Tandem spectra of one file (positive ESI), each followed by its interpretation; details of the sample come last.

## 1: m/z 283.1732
strong (>30%): 133.0857 [C6H13O3+ loss of C6H14O4]
medium (5-30%): 177.1118 [C8H17O4+ loss of C4H10O3] 195.1223 [C8H19O5+ loss of C4H8O2] 239.1484 [C10H23O6+ loss of C2H4O] 283.1743 [precursor]
weak (<5%): 151.0961
Interpretation: [M+H]+ of C12H26O7: Hexaethylene glycol, OCCOCCOCCOCCOCCOCCO. Likely class: Organooxygen compounds. Estimated probability 0.96. Elutes at 3.1 min.
Possible structures for C12H26O7 [M+H]+ (probability): 0.96 Hexaethylene glycol, OCCOCCOCCOCCOCCOCCO; 0.04 none of these

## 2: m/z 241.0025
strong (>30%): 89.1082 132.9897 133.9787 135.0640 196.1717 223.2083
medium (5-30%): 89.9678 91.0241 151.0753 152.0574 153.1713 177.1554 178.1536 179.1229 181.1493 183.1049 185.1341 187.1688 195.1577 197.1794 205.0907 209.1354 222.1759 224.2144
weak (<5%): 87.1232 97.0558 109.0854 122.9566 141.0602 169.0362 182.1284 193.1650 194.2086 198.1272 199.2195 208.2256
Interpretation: No annotation. Elutes at 3.4 min.

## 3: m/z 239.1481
strong (>30%): 133.0856 [C6H13O3+ loss of C4H10O3]
medium (5-30%): 151.0961 [C6H15O4+ loss of C4H8O2] 177.1118 [C8H17O4+ loss of C2H6O2] 195.1222 [C8H19O5+ loss of C2H4O] 239.1483 [precursor]
weak (<5%): 123.1160
Interpretation: pentaethylene glycol, OCCOCCOCCOCCOCCO or a close isomer (C10H22O6, [M+H]+). Estimated probability 0.93. Elutes at 3.9 min.
Possible structures for C10H22O6 [M+H]+ (probability): 0.47 pentaethylene glycol, OCCOCCOCCOCCOCCO; 0.53 none of these

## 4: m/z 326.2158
strong (>30%): 133.0856 [C6H13O3+ loss of C8H19NO4]
medium (5-30%): 131.0703 [C6H11O3+ loss of C8H21NO4] 175.0970 [C8H15O4+ loss of C6H17NO3] 177.1117 [C8H17O4+ loss of C6H15NO3]
weak (<5%): 128.9537 130.0892 156.1383 164.9211 194.0864 233.0353 252.1255 268.1243 269.0851 270.0630
Interpretation: Ion C14H32NO7+, likely [M+NH4]+ of C14H28O7; structure open. Estimated probability 0.92. Elutes at 4.1 min.
Possible structures (probability): 0.50 21-Crown-7, C1COCCOCCOCCOCCOCCOCCO1 as [M+NH4]+; 0.14 C=COCCOCCOCCOCCOCCOCCO as [M+NH4]+; 0.05 2-methyl-1,3,6,9,12,15,18-heptaoxacycloicosane, CC1OCCOCCOCCOCCOCCOCCO1 as [M+NH4]+; 0.04 NCCOCCOCCOCCOCCOCCOCCO as [M+H]+; 0.27 none of these

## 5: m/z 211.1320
strong (>30%): 151.1115 [C10H15O+ loss of C2H4O2] 193.1219 [C12H17O2+ loss of H2O] 211.1317 [precursor]
medium (5-30%): 107.0851 [C8H11+ loss of C4H8O3] 115.0751 [C6H11O2+ loss of C6H8O] 119.0851 [C9H11+ loss of C3H8O3] 123.0802 [C8H11O+ loss of C4H8O2] 123.1167 [C9H15+ loss of C3H4O3] 137.0957 [C9H13O+ loss of C3H6O2] 147.1166 [C11H15+ loss of CH2O2 + H2O] 153.0904 [C9H13O2+ loss of C3H6O] 165.1269 [C11H17O+ loss of CH2O2] 175.1113 [C12H15O+ loss of 2 H2O]
weak (<5%): 93.0688 95.0850 97.0643 105.0694 109.0643 109.1007 113.0595 121.1008 125.0955 133.1012 135.0803 149.1323 151.0708 151.0791 157.1004 164.1066 165.0894 169.1215 183.0654 193.1530 193.1656 194.1143 194.1281
Interpretation: Ion C12H19O3+, likely [M+H]+ of C12H18O3; structure open. Estimated probability 0.85. Elutes at 4.5 min.

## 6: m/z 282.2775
strong (>30%): 247.2414 [C18H31+ loss of H2O + NH3] 282.2783 [precursor]
medium (5-30%): 95.0850 [C7H11+ loss of C11H25NO] 97.1007 [C7H13+ loss of C11H23NO] 100.0752 [C5H10NO+ loss of C13H26] 109.1008 [C8H13+ loss of C10H23NO] 111.1165 [C8H15+ loss of C10H21NO] 114.0910 [C6H12NO+ loss of C12H24] 121.1009 [C9H13+ loss of C9H23NO] 123.1165 [C9H15+ loss of C9H21NO] 128.1067 [C7H14NO+ loss of C11H22] 135.1165 [C10H15+ loss of C8H21NO] 142.1223 [C8H16NO+ loss of C10H20] 149.1322 [C11H17+ loss of C7H19NO] 156.1379 [C9H18NO+ loss of C9H18] 163.1479 265.2520 [C18H33O+ loss of NH3]
weak (<5%): 97.0644 [C6H9O+ loss of C12H27N] 107.0850 [C8H11+ loss of C10H25NO] 111.0802 [C7H11O+ loss of C11H25N] 125.0957 [C8H13O+ loss of C10H23N] 125.1322 [C9H17+ loss of C9H19NO] 137.1320 [C10H17+ loss of C8H19NO] 139.1115 [C9H15O+ loss of C9H21N] 151.1478 [C11H19+ loss of C7H17NO] 153.1271 [C10H17O+ loss of C8H19N] 165.1638 [C12H21+ loss of C6H15NO] 167.1424 [C11H19O+ loss of C7H17N] 170.1537 [C10H20NO+ loss of C8H16] 177.1632 184.1692 [C11H22NO+ loss of C7H14] 191.1791 195.1743 [C13H23O+ loss of C5H13N] 198.1850 [C12H24NO+ loss of C6H12] 212.2006 [C13H26NO+ loss of C5H10] 226.2163 [C14H28NO+ loss of C4H8]
Interpretation: C18H35NO, seen as [M+H]+: FA 18:1 amide. Elutes at 4.6 min.

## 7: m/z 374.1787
strong (>30%): 113.0593 [C6H9O2+] 144.1016 [C7H14NO2+]
medium (5-30%): 112.0753 [C6H10NO+] 374.1797 [precursor]
weak (<5%): 128.9533 162.1123 216.0967 244.1176 256.1276 300.1432 [C14H22NO6+ loss of C3H6O2]
Interpretation: Best ion formula, uncertain: C17H28NO8+. Estimated probability 0.65. Elutes at 5.1 min.

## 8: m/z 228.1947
strong (>30%): 95.0850 [C7H11+ loss of C6H15NO2] 109.1007 [C8H13+ loss of C5H13NO2] 175.1478 [C13H19+ loss of 2 H2O + NH3] 193.1583 [C13H21O+ loss of H2O + NH3] 210.1849 [C13H24NO+ loss of H2O] 211.1688 [C13H23O2+ loss of NH3] 228.1952 [precursor]
medium (5-30%): 97.1008 [C7H13+ loss of C6H13NO2] 111.0801 [C7H11O+ loss of C6H15NO] 119.0853 [C9H11+ loss of C4H15NO2] 123.1164 [C9H15+ loss of C4H11NO2] 133.1007 [C10H13+ loss of C3H13NO2] 135.1165 [C10H15+ loss of C3H11NO2] 137.0957 147.1166 [C11H15+ loss of C2H11NO2] 149.1322 [C11H17+ loss of C2H9NO2] 151.1478 [C11H19+ loss of C2H7NO2]
weak (<5%): 93.0693 97.0645 105.0697 107.0850 111.1166 115.0750 121.1004 125.0950 129.0905 141.0905 151.1114 [C10H15O+ loss of C3H11NO] 155.1056 165.1628 [C12H21+ loss of CH5NO2] 196.1670
Interpretation: The ion is C13H26NO2+. Estimated probability 1.00. Elutes at 5.4 min.

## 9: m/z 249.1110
strong (>30%): 149.0595 [C9H9O2+ loss of C5H8O2] 249.1119 [precursor]
medium (5-30%): 175.0752 [C11H11O2+ loss of C3H6O2] 175.1114 [C12H15O+ loss of C2H2O3] 189.0908 [C12H13O2+ loss of C2H4O2] 203.1065 [C13H15O2+ loss of CH2O2] 221.1170 [C13H17O3+ loss of CO] 231.1013 [C14H15O3+ loss of H2O]
weak (<5%): 99.0437 [C5H7O2+ loss of C9H10O2] 121.0281 135.0803 161.0960 179.1065 193.0645 205.0858 231.1371
Interpretation: The ion is C14H17O4+. Estimated probability 1.00. Elutes at 5.6 min.

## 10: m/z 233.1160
strong (>30%): 111.0437 [C6H7O2+ loss of C8H10O] 187.1113 [C13H15O+ loss of CH2O2] 215.1063 [C14H15O2+ loss of H2O] 233.1166 [precursor]
medium (5-30%): 95.0486 [C6H7O+ loss of C8H10O2] 123.0802 [C8H11O+ loss of C6H6O2] 135.0802 [C9H11O+ loss of C5H6O2] 149.0595 [C9H9O2+ loss of C5H8O] 159.0804 [C11H11O+ loss of C3H6O2] 187.0737 191.1063 [C12H15O2+ loss of C2H2O] 205.1218 [C13H17O2+ loss of CO]
weak (<5%): 105.0333 121.1015 131.0860 133.0646 137.0953 145.0639 149.0965 159.1156 161.0957 [C11H13O+ loss of C3H4O2] 162.0672 163.0751 163.1123 173.0957 [C12H13O+ loss of C2H4O2] 173.1325 175.0744 [C11H11O2+ loss of C3H6O] 175.1118 177.0908 [C11H13O2+ loss of C3H4O] 187.1514 189.0908 189.1272 191.1431 203.1065 205.0857 [C12H13O3+ loss of C2H4] 215.1433
Interpretation: Ion C14H17O3+, likely [M+H]+ of C14H16O3; structure open. Estimated probability 0.70. Elutes at 5.7 min.

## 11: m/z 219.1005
strong (>30%): 219.1012 [precursor]
medium (5-30%): 105.0331 [C7H5O+ loss of C6H10O2] 141.0003 145.0646 [C10H9O+ loss of C3H6O2] 149.0594 [C9H9O2+ loss of C4H6O] 173.0958 [C12H13O+ loss of CH2O2] 191.0700 [C11H11O3+ loss of C2H4] 191.1065 [C12H15O2+ loss of CO] 201.0907 [C13H13O2+ loss of H2O]
weak (<5%): 95.0489 105.0443 135.0802 [C9H11O+ loss of C4H4O2] 147.0803 [C10H11O+ loss of C3H4O2] 157.1008 159.0802 163.0751 [C10H11O2+ loss of C3H4O] 173.0601 [C11H9O2+ loss of C2H6O] 175.1114 [C12H15O+ loss of CO2] 177.0908 [C11H13O2+ loss of C2H2O] 177.1270 201.1269
Interpretation: The ion is C13H15O3+. Estimated probability 1.00. Elutes at 6.2 min.

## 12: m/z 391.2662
strong (>30%): 289.2015 [C16H25N4O+ loss of C5H10O2] 307.2118 [C16H27N4O2+ loss of C5H8O] 373.2589 [C21H33N4O2+ loss of H2O] 391.2697 [precursor]
medium (5-30%): 149.0230 [C8H5O3+]
weak (<5%): 223.1544 355.2480
Interpretation: Ion C21H35N4O3+, likely [M+H]+ of C21H34N4O3; structure open. Estimated probability 0.93. Elutes at 6.3 min.
Possible structures for C21H34N4O3 [M+H]+ (probability): 0.13 CCCCC(=O)Nc1cc(NC(=O)CCCC)c(NC(=O)CCCC)cc1N (in silico); 0.05 CC(C)(C)C(=O)Nc1cc(NC(=O)C(C)(C)C)c(NC(=O)C(C)(C)C)cc1N (in silico); 0.82 none of these

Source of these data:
Sample origin: Homo sapiens
Mass spectrometer: LTQ Orbitrap Velos
Method: lipidomics, positive mode
Material: Calu-3 2B4 cells
Treatment: MERS-CoV delta35 mutant infection
Time: 3 hours
Dataset: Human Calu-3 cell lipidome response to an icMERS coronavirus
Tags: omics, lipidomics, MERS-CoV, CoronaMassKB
